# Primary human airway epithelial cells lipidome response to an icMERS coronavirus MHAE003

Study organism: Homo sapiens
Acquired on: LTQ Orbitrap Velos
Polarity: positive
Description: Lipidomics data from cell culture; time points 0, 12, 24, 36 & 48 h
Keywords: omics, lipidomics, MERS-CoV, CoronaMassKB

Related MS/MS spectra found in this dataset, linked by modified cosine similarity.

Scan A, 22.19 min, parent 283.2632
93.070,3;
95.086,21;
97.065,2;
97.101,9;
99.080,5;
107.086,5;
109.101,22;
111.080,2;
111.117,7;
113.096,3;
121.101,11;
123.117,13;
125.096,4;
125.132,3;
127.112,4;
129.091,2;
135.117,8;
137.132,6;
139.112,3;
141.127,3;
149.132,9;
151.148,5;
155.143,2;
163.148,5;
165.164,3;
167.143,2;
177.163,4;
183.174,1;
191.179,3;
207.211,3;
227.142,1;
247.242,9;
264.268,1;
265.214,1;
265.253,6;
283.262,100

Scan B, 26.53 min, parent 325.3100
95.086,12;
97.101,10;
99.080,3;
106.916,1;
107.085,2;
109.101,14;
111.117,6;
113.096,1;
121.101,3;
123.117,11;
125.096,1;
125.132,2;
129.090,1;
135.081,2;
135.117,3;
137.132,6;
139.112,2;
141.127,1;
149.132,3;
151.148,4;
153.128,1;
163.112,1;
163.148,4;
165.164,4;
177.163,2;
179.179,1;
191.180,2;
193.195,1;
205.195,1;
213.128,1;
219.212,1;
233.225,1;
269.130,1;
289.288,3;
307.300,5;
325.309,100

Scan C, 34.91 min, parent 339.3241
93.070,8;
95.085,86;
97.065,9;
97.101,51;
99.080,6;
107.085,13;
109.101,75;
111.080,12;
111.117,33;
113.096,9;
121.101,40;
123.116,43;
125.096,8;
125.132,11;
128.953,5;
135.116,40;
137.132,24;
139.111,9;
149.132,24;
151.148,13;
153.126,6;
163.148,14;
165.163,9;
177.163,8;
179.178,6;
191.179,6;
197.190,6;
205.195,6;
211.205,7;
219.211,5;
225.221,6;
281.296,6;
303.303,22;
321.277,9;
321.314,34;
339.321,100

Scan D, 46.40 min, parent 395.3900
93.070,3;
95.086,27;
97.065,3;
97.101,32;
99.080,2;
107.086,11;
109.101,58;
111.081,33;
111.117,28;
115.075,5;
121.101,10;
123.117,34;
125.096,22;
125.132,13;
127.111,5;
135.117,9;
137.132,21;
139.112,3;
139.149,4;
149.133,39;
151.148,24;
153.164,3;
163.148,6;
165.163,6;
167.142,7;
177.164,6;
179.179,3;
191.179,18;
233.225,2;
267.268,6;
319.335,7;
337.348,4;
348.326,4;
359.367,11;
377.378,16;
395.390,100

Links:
C vs A: delta m/z 56.061, +C4H8
C vs B: delta m/z 14.014, +CH2
D vs A: delta m/z 112.127, +C8H16

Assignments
C: [M+H]+ of C22H42O2. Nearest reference: FA 22:1; the fit is partial.
A: Fragment formulas: 109.101 C8H13+, 95.086 C7H11+. C18H35O2+; most likely C18H34O2 as [M+H]+. No structure assigned.
B: C21H41O2+; most likely C21H40O2 as [M+H]+. No structure assigned.
D: C26H51O2+; most likely C26H50O2 as [M+H]+. No structure assigned.
